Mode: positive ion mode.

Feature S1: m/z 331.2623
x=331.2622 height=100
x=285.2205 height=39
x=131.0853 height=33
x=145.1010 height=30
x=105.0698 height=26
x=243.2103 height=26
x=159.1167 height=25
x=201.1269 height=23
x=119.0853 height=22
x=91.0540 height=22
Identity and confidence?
Ion formula C22H35O2+; adduct and structure open. (p = 1.00). tR 462 s.
Annotated peaks: 91.0540: C7H7+; 105.0698: C8H9+; 119.0853: C9H11+; 131.0853: C10H11+; 145.1010: C11H13+; 159.1167: C12H15+; 201.1269: C14H17O+; 243.2103: C18H27+; 285.2205: C20H29O+; 331.2622: C22H35O2+ precursor

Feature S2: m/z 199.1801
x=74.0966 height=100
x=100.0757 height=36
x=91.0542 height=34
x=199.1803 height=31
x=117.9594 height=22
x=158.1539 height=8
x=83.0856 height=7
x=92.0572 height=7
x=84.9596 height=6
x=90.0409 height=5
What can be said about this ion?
Ion C11H23N2O+, likely [M+H]+ of C11H22N2O; structure open. Class: Organic carbonic acids and derivatives. (p = 0.94). tR 451 s.
Possible structures for C11H22N2O [M+H]+ (probability): 3-cyclohexyl-1,1-diethylurea, CCN(CC)C(=O)NC1CCCCC1 (38%); other (62%)
Annotated peaks: 74.0966: C4H12N+; 83.0856: C6H11+; 91.0542: C7H7+; 100.0757: C5H10NO+; 158.1539: C9H20NO+; 199.1803: C11H23N2O+ precursor

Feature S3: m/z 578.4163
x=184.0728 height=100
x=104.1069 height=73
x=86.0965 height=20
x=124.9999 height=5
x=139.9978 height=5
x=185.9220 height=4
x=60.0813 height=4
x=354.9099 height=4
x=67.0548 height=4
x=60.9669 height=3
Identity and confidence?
LPC 22:1, C30H60NO7P, [M+H]+; lysophosphatidylcholine by its class-specific fragments. tR 457 s.
Annotated peaks: 60.0813: C3H10N+; 86.0965: C5H12N+; 104.1069: C5H14NO+; 124.9999: C2H6O4P+; 184.0728: C5H15NO4P+

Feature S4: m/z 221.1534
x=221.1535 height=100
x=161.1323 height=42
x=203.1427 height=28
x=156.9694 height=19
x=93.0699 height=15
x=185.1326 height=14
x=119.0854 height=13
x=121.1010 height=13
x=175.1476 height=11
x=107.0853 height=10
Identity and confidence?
Ion formula C14H21O2+; adduct and structure open. (p = 1.00). tR 469 s.
Annotated peaks: 93.0699: C7H9+; 107.0853: C8H11+; 119.0854: C9H11+; 121.1010: C9H13+; 161.1323: C12H17+; 175.1476: C13H19+; 185.1326: C14H17+; 203.1427: C14H19O+; 221.1535: C14H21O2+ precursor

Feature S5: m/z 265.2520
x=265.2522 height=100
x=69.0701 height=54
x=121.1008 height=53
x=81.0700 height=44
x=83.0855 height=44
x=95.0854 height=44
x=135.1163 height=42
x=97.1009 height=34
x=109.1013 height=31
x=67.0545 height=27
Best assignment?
Ion formula C18H33O+; adduct and structure open. Class: Fatty Acyls. (p = 1.00). tR 468 s.
Annotated peaks: 67.0545: C5H7+; 69.0701: C5H9+; 81.0700: C6H9+; 83.0855: C6H11+; 95.0854: C7H11+; 97.1009: C7H13+; 109.1013: C8H13+; 121.1008: C9H13+; 135.1163: C10H15+; 265.2522: C18H33O+ precursor

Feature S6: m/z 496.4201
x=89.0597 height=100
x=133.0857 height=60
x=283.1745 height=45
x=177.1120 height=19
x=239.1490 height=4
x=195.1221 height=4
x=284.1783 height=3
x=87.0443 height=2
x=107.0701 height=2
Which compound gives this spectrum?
Ion C26H58NO7+, likely [M+NH4]+ of C26H54O7; structure open. Class: Organooxygen compounds. (p = 0.92). tR 467 s.
Possible structures for C26H54O7 [M+NH4]+ (probability): 3,6,9,12,15,18-Hexaoxadotriacontan-1-ol, CCCCCCCCCCCCCCOCCOCCOCCOCCOCCOCCO (30%); CCCCCCCCCCCCC(C)OCCOCCOCCOCCOCCOCCO (in silico) (7%); other (63%)
Annotated peaks: 283.1745: C12H27O7+

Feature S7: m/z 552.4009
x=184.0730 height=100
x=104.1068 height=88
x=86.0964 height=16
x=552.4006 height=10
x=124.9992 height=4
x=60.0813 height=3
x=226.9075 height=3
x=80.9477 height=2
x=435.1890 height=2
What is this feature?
Fragments are those of a lysophosphatidylcholine. Mass fits LPC 20:0, C28H58NO7P, as [M+H]+. tR 452 s.
Annotated peaks: 86.0964: C5H12N+; 104.1068: C5H14NO+; 124.9992: C2H6O4P+; 184.0730: C5H15NO4P+; 552.4006: C28H59NO7P+ precursor

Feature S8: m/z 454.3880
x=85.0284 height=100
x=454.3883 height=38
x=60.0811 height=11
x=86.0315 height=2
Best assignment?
Ion formula C27H52NO4+; adduct and structure open. Class: Fatty Acyls. (p = 1.00). tR 456 s.
Annotated peaks: 60.0811: C3H10N+; 85.0284: C4H5O2+; 454.3883: C27H52NO4+ precursor

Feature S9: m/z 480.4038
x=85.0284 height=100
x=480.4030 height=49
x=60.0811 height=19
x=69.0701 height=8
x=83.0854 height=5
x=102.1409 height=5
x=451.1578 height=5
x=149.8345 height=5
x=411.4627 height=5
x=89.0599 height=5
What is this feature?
Ion formula C29H54NO4+; adduct and structure open. Class: Fatty Acyls. (p = 0.98). tR 471 s.
Annotated peaks: 60.0811: C3H10N+; 69.0701: C5H9+; 83.0854: C6H11+; 85.0284: C4H5O2+; 480.4030: C29H54NO4+ precursor

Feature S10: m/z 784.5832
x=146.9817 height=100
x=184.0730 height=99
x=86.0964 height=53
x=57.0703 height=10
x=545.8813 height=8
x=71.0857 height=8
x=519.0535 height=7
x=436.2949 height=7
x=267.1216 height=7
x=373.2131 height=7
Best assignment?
Ion formula C42H84NNaO8P+; adduct and structure open. Class: Glycerophospholipids. (p = 0.95). tR 464 s.
Annotated peaks: 57.0703: C4H9+; 71.0857: C5H11+; 86.0964: C5H12N+; 146.9817: C2H5NaO4P+; 267.1216: C14H19O5+; 436.2949: C23H44NNaO3P+

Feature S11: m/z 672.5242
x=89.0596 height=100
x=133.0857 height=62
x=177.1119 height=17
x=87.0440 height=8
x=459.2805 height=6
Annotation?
Ion C34H74NO11+, likely [M+NH4]+ of C34H70O11; structure open. Class: Organooxygen compounds. (p = 0.93). tR 460 s.
Possible structures for C34H70O11 [M+NH4]+ (probability): CCCCCCCCCCCCCCOCCOCCOCCOCCOCCOCCOCCOCCOCCOCCO (28%); CCCCCCCCCCCCC(C)OCCOCCOCCOCCOCCOCCOCCOCCOCCOCCO (in silico) (5%); other (67%)
Annotated peaks: 87.0440: C4H7O2+; 89.0596: C4H9O2+; 133.0857: C6H13O3+; 177.1119: C8H17O4+; 459.2805: C20H43O11+

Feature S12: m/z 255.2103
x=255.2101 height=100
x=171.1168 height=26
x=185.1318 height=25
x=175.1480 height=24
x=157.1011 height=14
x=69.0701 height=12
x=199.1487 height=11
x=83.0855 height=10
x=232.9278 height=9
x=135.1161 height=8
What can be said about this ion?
Ion formula C19H27+; adduct and structure open. (p = 0.99). tR 467 s.
Possible structures for C19H28O [M+H-H2O]+ (probability): Cc1cc2c(cc1CO)C1(C)CCCC(C)(C)C1CC2 (6%); 4,5,5,8,8-pentamethyl-1,2,3,4,6,7-hexahydroanthracen-1-ol, CC1CCC(O)c2cc3c(cc21)C(C)(C)CCC3(C)C (4%); other (90%)
Annotated peaks: 69.0701: C5H9+; 83.0855: C6H11+; 135.1161: C10H15+; 157.1011: C12H13+; 171.1168: C13H15+; 175.1480: C13H19+; 185.1318: C14H17+; 199.1487: C15H19+; 255.2101: C19H27+ precursor

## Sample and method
Organism or sample type: Mus musculus
MS platform: Q Exactive
Preparation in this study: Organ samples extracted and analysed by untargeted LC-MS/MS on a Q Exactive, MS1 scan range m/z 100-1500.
Material: spleen
Sex: female
Study: ABX 3D Mouse Plates 22-28
